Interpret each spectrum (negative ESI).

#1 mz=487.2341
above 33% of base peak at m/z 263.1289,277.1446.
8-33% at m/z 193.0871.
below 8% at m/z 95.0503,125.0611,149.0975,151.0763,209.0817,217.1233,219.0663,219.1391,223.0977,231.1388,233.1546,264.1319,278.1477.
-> Best ion formula, uncertain: C27H35O8-. (p = 0.83). Energy setting: 27.5.
Peak assignments: 277.1446: C16H21O4-; 263.1289: C15H19O4-; 233.1546: C15H21O2-; 231.1388: C15H19O2-; 223.0977: C12H15O4-; 219.1391: C14H19O2-; 217.1233: C14H17O2-; 209.0817: C11H13O4-; 193.0871: C11H13O3-

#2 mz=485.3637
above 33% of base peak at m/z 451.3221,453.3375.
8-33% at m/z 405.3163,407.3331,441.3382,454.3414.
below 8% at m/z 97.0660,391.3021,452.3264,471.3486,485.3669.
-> C31H49O4-; most likely C31H50O4 as [M-H]-. No structure assigned. Class: Prenol lipids. (p = 0.99). Energy setting: 27.5.
Peak assignments: 485.3669: precursor; 471.3486: C30H47O4- loss of CH2; 453.3375: C30H45O3- loss of CH4O; 451.3221: C30H43O3- loss of CH6O; 441.3382: C29H45O3- loss of C2H4O; 407.3331: C29H43O- loss of C2H6O3; 405.3163: C29H41O- loss of C2H8O3; 391.3021: C28H39O- loss of C3H10O3; 97.0660: C6H9O-

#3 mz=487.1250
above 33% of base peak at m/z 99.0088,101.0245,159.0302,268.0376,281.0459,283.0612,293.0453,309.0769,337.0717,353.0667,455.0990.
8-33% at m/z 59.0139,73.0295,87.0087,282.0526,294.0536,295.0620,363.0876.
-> C24H23O11-; most likely C24H24O11 as [M-H]-. No structure assigned. (p = 0.98). Energy setting: 27.5.
Peak assignments: 455.0990: C23H19O10- loss of CH4O; 363.0876: C21H15O6-; 353.0667: C19H13O7-; 337.0717: C19H13O6-; 309.0769: C18H13O5-; 295.0620: C17H11O5-; 294.0536: C17H10O5-•; 293.0453: C17H9O5-; 283.0612: C16H11O5-; 281.0459: C16H9O5-; 268.0376: C15H8O5-•; 159.0302: C6H7O5-; 101.0245: C4H5O3-; 99.0088: C4H3O3-; 87.0087: C3H3O3-; 73.0295: C3H5O2-; 59.0139: C2H3O2-

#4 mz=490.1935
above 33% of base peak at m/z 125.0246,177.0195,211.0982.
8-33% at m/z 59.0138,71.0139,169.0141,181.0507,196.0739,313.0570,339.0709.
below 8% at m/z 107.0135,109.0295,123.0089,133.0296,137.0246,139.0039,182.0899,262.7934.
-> Level 4: C21H32NO12-. Energy setting: 27.5.
Peak assignments: 313.0570: C13H13O9-; 211.0982: C11H15O4-; 196.0739: C10H12O4-•; 181.0507: C9H9O4-; 177.0195: C9H5O4-; 169.0141: C7H5O5-; 137.0246: C7H5O3-; 133.0296: C8H5O2-; 125.0246: C6H5O3-; 109.0295: C6H5O2-; 71.0139: C3H3O2-; 59.0138: C2H3O2-

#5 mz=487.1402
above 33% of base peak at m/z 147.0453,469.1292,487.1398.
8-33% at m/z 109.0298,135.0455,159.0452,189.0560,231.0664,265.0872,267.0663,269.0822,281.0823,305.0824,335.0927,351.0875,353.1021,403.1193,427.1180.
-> Ion formula C28H23O8-; adduct and structure open. (p = 1.00). Energy setting: 27.5.
Peak assignments: 487.1398: precursor; 469.1292: C28H21O7- loss of H2O; 427.1180: C26H19O6- loss of C2H4O2; 403.1193: C24H19O6- loss of C4H4O2; 351.0875: C20H15O6-; 335.0927: C20H15O5-; 305.0824: C19H13O4-; 281.0823: C17H13O4-; 269.0822: C16H13O4-; 267.0663: C16H11O4-; 265.0872: C17H13O3-; 231.0664: C13H11O4-; 189.0560: C11H9O3-; 159.0452: C10H7O2-; 147.0453: C9H7O2-; 135.0455: C8H7O2-; 109.0298: C6H5O2-

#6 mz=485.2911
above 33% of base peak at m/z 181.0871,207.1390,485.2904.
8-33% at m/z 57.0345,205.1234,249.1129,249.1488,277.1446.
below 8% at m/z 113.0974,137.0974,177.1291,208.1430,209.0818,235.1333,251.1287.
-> C29H41O6-; most likely C29H42O6 as [M-H]-. No structure assigned. (p = 0.95). Energy setting: 27.5.
Peak assignments: 485.2904: precursor; 277.1446: C16H21O4-; 251.1287: C14H19O4-; 249.1129: C14H17O4-; 235.1333: C14H19O3-; 209.0818: C11H13O4-; 207.1390: C13H19O2-; 205.1234: C13H17O2-; 181.0871: C10H13O3-; 177.1291: C12H17O-; 137.0974: C9H13O-; 113.0974: C7H13O-; 57.0345: C3H5O-

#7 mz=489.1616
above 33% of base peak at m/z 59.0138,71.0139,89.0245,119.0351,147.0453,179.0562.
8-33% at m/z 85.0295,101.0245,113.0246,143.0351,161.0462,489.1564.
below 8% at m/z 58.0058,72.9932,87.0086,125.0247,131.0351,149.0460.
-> Formula only (level 4): ion C21H29O13-; adduct uncertain. Energy setting: 27.5.
Peak assignments: 489.1564: precursor; 179.0562: C6H11O6-; 161.0462: C6H9O5-; 149.0460: C5H9O5-; 147.0453: C9H7O2-; 143.0351: C6H7O4-; 131.0351: C5H7O4-; 125.0247: C6H5O3-; 119.0351: C4H7O4-; 113.0246: C5H5O3-; 101.0245: C4H5O3-; 89.0245: C3H5O3-; 87.0086: C3H3O3-; 85.0295: C4H5O2-; 72.9932: C2HO3-; 71.0139: C3H3O2-; 59.0138: C2H3O2-

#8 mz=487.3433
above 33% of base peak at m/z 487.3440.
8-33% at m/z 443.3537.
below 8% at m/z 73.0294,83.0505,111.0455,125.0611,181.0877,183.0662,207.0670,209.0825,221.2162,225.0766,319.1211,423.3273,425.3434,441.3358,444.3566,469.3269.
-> Ion formula C30H47O5-; adduct and structure open. (p = 0.99). Energy setting: 27.5.
Peak assignments: 487.3440: precursor; 443.3537: C29H47O3- loss of CO2; 425.3434: C29H45O2- loss of CH2O3; 423.3273: C29H43O2- loss of CH2O2 + H2O; 225.0766: C11H13O5-; 209.0825: C11H13O4-; 207.0670: C11H11O4-; 183.0662: C9H11O4-; 181.0877: C10H13O3-; 125.0611: C7H9O2-; 111.0455: C6H7O2-; 83.0505: C5H7O-; 73.0294: C3H5O2-

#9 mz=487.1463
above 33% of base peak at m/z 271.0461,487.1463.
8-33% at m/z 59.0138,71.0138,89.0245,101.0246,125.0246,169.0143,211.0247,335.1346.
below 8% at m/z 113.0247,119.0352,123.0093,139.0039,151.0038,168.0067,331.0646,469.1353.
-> C21H27O13-; most likely C21H28O13 as [M-H]-. No structure assigned. (p = 0.99). Energy setting: 27.5.
Peak assignments: 487.1463: precursor; 469.1353: C21H25O12- loss of H2O; 335.1346: C14H23O9-; 271.0461: C11H11O8-; 211.0247: C9H7O6-; 169.0143: C7H5O5-; 168.0067: C7H4O5-•; 125.0246: C6H5O3-; 119.0352: C4H7O4-; 113.0247: C5H5O3-; 101.0246: C4H5O3-; 89.0245: C3H5O3-; 71.0138: C3H3O2-; 59.0138: C2H3O2-

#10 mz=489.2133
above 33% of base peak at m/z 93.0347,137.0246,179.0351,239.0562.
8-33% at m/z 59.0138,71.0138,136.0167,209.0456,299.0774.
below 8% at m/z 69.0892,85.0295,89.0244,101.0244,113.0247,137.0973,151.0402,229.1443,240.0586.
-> C26H33O9-; most likely C26H34O9 as [M-H]-. No structure assigned. Class: Fatty Acyls. (p = 0.99). Energy setting: 27.5.
Peak assignments: 299.0774: C13H15O8-; 239.0562: C11H11O6-; 209.0456: C10H9O5-; 179.0351: C9H7O4-; 151.0402: C8H7O3-; 137.0973: C9H13O-; 137.0246: C7H5O3-; 136.0167: C7H4O3-•; 113.0247: C5H5O3-; 101.0244: C4H5O3-; 93.0347: C6H5O-; 89.0244: C3H5O3-; 85.0295: C4H5O2-; 71.0138: C3H3O2-; 59.0138: C2H3O2-

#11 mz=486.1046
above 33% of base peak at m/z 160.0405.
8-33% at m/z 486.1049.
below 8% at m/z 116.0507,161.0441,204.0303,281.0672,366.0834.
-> Level 4: C23H21NO11 | [M-H]-. Energy setting: 27.5.
Peak assignments: 486.1049: precursor; 366.0834: C16H16NO9-; 160.0405: C9H6NO2-; 116.0507: C8H6N-

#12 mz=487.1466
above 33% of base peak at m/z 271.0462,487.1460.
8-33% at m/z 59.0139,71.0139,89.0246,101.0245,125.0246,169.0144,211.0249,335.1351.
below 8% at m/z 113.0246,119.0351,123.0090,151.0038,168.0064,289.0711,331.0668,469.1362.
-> C21H27O13-; most likely C21H28O13 as [M-H]-. No structure assigned. (p = 0.99). Energy setting: 27.5.
Peak assignments: 487.1460: precursor; 469.1362: C21H25O12- loss of H2O; 335.1351: C14H23O9-; 331.0668: C13H15O10-; 289.0711: C15H13O6-; 271.0462: C11H11O8-; 211.0249: C9H7O6-; 169.0144: C7H5O5-; 168.0064: C7H4O5-•; 125.0246: C6H5O3-; 119.0351: C4H7O4-; 113.0246: C5H5O3-; 101.0245: C4H5O3-; 89.0246: C3H5O3-; 71.0139: C3H3O2-; 59.0139: C2H3O2-

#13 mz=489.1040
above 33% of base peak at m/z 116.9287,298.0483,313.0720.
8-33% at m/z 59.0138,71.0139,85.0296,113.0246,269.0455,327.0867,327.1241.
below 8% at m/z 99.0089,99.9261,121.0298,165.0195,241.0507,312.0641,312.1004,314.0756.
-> C23H21O12-; most likely C23H22O12 as [M-H]-. No structure assigned. Class: Flavonoids. (p = 0.99). Energy setting: 27.5.
Peak assignments: 327.1241: C19H19O5-; 327.0867: C18H15O6-; 313.0720: C17H13O6-; 298.0483: C16H10O6-•; 269.0455: C15H9O5-; 241.0507: C14H9O4-; 165.0195: C8H5O4-; 121.0298: C7H5O2-; 113.0246: C5H5O3-; 99.0089: C4H3O3-; 85.0296: C4H5O2-; 71.0139: C3H3O2-; 59.0138: C2H3O2-

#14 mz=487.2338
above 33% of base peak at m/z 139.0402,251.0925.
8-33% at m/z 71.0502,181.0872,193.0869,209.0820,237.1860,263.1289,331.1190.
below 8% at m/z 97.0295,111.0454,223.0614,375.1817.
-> Best ion formula, uncertain: C27H35O8-. (p = 0.86). Energy setting: 27.5.
Peak assignments: 331.1190: C18H19O6-; 263.1289: C15H19O4-; 251.0925: C13H15O5-; 237.1860: C15H25O2-; 223.0614: C11H11O5-; 209.0820: C11H13O4-; 193.0869: C11H13O3-; 181.0872: C10H13O3-; 139.0402: C7H7O3-; 111.0454: C6H7O2-; 97.0295: C5H5O2-; 71.0502: C4H7O-

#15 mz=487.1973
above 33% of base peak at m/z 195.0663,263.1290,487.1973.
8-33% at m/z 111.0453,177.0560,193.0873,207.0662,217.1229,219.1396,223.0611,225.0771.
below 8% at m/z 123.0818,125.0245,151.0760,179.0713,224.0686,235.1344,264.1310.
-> Best ion formula, uncertain: C26H31O9-. (p = 0.83). Energy setting: 27.5.
Peak assignments: 487.1973: precursor; 263.1290: C15H19O4-; 235.1344: C14H19O3-; 225.0771: C11H13O5-; 223.0611: C11H11O5-; 219.1396: C14H19O2-; 217.1229: C14H17O2-; 207.0662: C11H11O4-; 195.0663: C10H11O4-; 193.0873: C11H13O3-; 179.0713: C10H11O3-; 177.0560: C10H9O3-; 125.0245: C6H5O3-; 123.0818: C8H11O-; 111.0453: C6H7O2-

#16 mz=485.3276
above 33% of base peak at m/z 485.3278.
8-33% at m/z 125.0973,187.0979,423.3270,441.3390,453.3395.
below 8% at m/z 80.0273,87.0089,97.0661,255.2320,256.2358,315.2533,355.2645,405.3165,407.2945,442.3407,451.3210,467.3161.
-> Ion formula C30H45O5-; adduct and structure open. (p = 1.00). Energy setting: 27.5.
Peak assignments: 485.3278: precursor; 467.3161: C30H43O4- loss of H2O; 441.3390: C29H45O3- loss of CO2; 423.3270: C29H43O2- loss of CH2O3; 405.3165: C29H41O- loss of CH4O4; 355.2645: C24H35O2-; 315.2533: C18H35O4-; 187.0979: C9H15O4-; 125.0973: C8H13O-; 97.0661: C6H9O-; 87.0089: C3H3O3-

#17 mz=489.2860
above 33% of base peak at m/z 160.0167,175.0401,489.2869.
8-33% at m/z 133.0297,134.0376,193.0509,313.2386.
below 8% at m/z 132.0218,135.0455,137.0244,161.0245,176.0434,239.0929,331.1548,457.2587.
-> C28H41O7-; most likely C28H42O7 as [M-H]-. No structure assigned. Class: Cinnamic acids and derivatives. (p = 0.98). Energy setting: 27.5.
Peak assignments: 489.2869: precursor; 457.2587: C27H37O6- loss of CH4O; 331.1548: C19H23O5-; 313.2386: C18H33O4-; 239.0929: C12H15O5-; 193.0509: C10H9O4-; 175.0401: C10H7O3-; 161.0245: C9H5O3-; 137.0244: C7H5O3-; 134.0376: C8H6O2-•; 133.0297: C8H5O2-
Structure candidates for C28H42O7 [M-H]-, most likely first: COc1cc(C=CC(=O)OCCCCCCCCC2OC2CCCCCCCC(=O)O)ccc1O (in silico), p=14%; none of these, p=86%

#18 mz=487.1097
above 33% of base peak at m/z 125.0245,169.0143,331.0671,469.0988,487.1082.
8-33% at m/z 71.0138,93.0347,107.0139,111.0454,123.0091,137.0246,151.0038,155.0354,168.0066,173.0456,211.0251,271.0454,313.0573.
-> C20H23O14-; most likely C20H24O14 as [M-H]-. No structure assigned. (p = 0.99). Energy setting: 27.5.
Peak assignments: 487.1082: precursor; 469.0988: C20H21O13- loss of H2O; 331.0671: C13H15O10-; 313.0573: C13H13O9-; 271.0454: C11H11O8-; 211.0251: C9H7O6-; 173.0456: C7H9O5-; 169.0143: C7H5O5-; 155.0354: C7H7O4-; 137.0246: C7H5O3-; 125.0245: C6H5O3-; 111.0454: C6H7O2-; 93.0347: C6H5O-; 71.0138: C3H3O2-

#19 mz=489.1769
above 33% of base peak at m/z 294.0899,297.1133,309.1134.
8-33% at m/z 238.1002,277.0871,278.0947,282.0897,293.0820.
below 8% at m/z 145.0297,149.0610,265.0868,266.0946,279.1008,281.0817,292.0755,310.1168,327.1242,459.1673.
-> C25H29O10-; most likely C25H30O10 as [M-H]-. No structure assigned. Class: 2-arylbenzofuran flavonoids. (p = 1.00). Energy setting: 27.5.
Peak assignments: 459.1673: C24H27O9- loss of CH2O; 327.1242: C19H19O5-; 309.1134: C19H17O4-; 297.1133: C18H17O4-; 294.0899: C18H14O4-•; 293.0820: C18H13O4-; 282.0897: C17H14O4-•; 281.0817: C17H13O4-; 278.0947: C18H14O3-•; 277.0871: C18H13O3-; 265.0868: C17H13O3-; 149.0610: C9H9O2-; 145.0297: C9H5O2-

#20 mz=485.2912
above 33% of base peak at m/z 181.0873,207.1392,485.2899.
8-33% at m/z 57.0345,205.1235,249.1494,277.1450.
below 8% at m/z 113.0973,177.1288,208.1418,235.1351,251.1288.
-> C29H41O6-; most likely C29H42O6 as [M-H]-. No structure assigned. (p = 0.95). Energy setting: 27.5.
Peak assignments: 485.2899: precursor; 277.1450: C16H21O4-; 251.1288: C14H19O4-; 249.1494: C15H21O3-; 235.1351: C14H19O3-; 207.1392: C13H19O2-; 205.1235: C13H17O2-; 181.0873: C10H13O3-; 177.1288: C12H17O-; 113.0973: C7H13O-; 57.0345: C3H5O-

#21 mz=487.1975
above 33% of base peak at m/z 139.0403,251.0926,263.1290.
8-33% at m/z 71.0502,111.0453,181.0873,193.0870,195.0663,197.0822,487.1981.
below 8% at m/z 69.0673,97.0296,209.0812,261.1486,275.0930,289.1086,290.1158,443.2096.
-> Best ion formula, uncertain: C26H31O9-. (p = 0.85). Energy setting: 27.5.
Peak assignments: 487.1981: precursor; 443.2096: C25H31O7- loss of CO2; 289.1086: C16H17O5-; 275.0930: C15H15O5-; 263.1290: C15H19O4-; 251.0926: C13H15O5-; 197.0822: C10H13O4-; 195.0663: C10H11O4-; 193.0870: C11H13O3-; 181.0873: C10H13O3-; 139.0403: C7H7O3-; 111.0453: C6H7O2-; 97.0296: C5H5O2-; 71.0502: C4H7O-

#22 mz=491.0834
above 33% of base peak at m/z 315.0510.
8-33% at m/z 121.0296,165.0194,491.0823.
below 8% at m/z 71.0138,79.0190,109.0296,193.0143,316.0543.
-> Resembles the [M-H]- spectrum of Hibifolin (O=C(O)C1OC(Oc2c(O)cc(O)c3c(=O)c(O)c(-c4ccc(O)c(O)c4)oc23)C(O)C(O)C1O, m/z 493.0624); the precursor differs by +CH2 -O. So [M-H]- of C22H20O13. The scaffold is a hypothesis. Energy setting: 27.5.
Peak assignments: 491.0823: precursor; 315.0510: C16H11O7-; 193.0143: C9H5O5-; 165.0194: C8H5O4-; 121.0296: C7H5O2-; 109.0296: C6H5O2-; 71.0138: C3H3O2-

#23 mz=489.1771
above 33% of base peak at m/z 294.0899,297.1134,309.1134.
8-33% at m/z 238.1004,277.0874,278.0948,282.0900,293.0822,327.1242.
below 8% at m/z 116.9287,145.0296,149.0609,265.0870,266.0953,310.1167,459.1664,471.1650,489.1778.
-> C25H29O10-; most likely C25H30O10 as [M-H]-. No structure assigned. Class: 2-arylbenzofuran flavonoids. (p = 1.00). Energy setting: 27.5.
Peak assignments: 489.1778: precursor; 471.1650: C25H27O9- loss of H2O; 459.1664: C24H27O9- loss of CH2O; 327.1242: C19H19O5-; 309.1134: C19H17O4-; 297.1134: C18H17O4-; 294.0899: C18H14O4-•; 293.0822: C18H13O4-; 282.0900: C17H14O4-•; 278.0948: C18H14O3-•; 277.0874: C18H13O3-; 265.0870: C17H13O3-; 149.0609: C9H9O2-; 145.0296: C9H5O2-

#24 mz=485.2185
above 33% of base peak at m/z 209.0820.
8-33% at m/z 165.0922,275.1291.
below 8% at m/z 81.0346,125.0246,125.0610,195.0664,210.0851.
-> C27H33O8-; most likely C27H34O8 as [M-H]-. No structure assigned. (p = 0.99). Energy setting: 27.5.
Peak assignments: 275.1291: C16H19O4-; 209.0820: C11H13O4-; 195.0664: C10H11O4-; 165.0922: C10H13O2-; 125.0610: C7H9O2-; 125.0246: C6H5O3-; 81.0346: C5H5O-

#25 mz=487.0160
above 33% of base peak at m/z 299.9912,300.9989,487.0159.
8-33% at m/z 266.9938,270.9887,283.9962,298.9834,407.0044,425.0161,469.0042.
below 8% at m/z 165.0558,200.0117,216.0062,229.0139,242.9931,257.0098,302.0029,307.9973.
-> C21H11O14-; most likely C21H12O14 as [M-H]-. No structure assigned. Class: Tannins. (p = 0.92). Energy setting: 27.5.

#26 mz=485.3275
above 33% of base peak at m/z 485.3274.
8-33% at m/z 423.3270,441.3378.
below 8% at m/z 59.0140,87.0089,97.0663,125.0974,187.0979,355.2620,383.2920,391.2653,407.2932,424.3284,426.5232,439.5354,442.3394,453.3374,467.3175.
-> Ion formula C30H45O5-; adduct and structure open. Class: Prenol lipids. (p = 1.00). Energy setting: 27.5.
Peak assignments: 485.3274: precursor; 467.3175: C30H43O4- loss of H2O; 441.3378: C29H45O3- loss of CO2; 423.3270: C29H43O2- loss of CH2O3; 391.2653: C27H35O2- loss of C3H10O3; 187.0979: C9H15O4-; 125.0974: C8H13O-; 97.0663: C6H9O-

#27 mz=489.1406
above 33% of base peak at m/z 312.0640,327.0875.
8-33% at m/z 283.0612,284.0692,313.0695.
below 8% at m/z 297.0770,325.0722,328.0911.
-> Ion formula C24H25O11-; adduct and structure open. Class: Flavonoids. (p = 1.00). Energy setting: 27.5.
Peak assignments: 327.0875: C18H15O6-; 312.0640: C17H12O6-•; 284.0692: C16H12O5-•; 283.0612: C16H11O5-

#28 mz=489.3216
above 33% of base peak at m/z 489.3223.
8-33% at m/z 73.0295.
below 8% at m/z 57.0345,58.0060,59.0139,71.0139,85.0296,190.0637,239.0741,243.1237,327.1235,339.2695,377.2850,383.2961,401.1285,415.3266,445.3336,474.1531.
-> C29H45O6-; most likely C29H46O6 as [M-H]-. No structure assigned. (p = 0.93). Energy setting: 27.5.
Peak assignments: 489.3223: precursor; 445.3336: C28H45O4- loss of CO2; 383.2961: C26H39O2-; 377.2850: C27H37O-; 339.2695: C24H35O-; 243.1237: C12H19O5-; 190.0637: C11H10O3-•; 85.0296: C4H5O2-; 73.0295: C3H5O2-; 71.0139: C3H3O2-; 59.0139: C2H3O2-; 57.0345: C3H5O-

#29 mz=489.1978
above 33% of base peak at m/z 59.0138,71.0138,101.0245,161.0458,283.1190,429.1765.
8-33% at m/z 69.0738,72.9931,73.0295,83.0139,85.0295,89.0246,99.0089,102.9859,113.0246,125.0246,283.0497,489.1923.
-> Ion formula C22H33O12-; adduct and structure open. Class: Organooxygen compounds. (p = 1.00). Energy setting: 27.5.
Peak assignments: 429.1765: C20H29O10- loss of C2H4O2; 283.1190: C14H19O6-; 161.0458: C6H9O5-; 125.0246: C6H5O3-; 113.0246: C5H5O3-; 101.0245: C4H5O3-; 99.0089: C4H3O3-; 89.0246: C3H5O3-; 85.0295: C4H5O2-; 83.0139: C4H3O2-; 73.0295: C3H5O2-; 72.9931: C2HO3-; 71.0138: C3H3O2-; 59.0138: C2H3O2-

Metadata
Study organism: Callistemon rigidus
Mass spectrometer: Q Exactive
Dataset: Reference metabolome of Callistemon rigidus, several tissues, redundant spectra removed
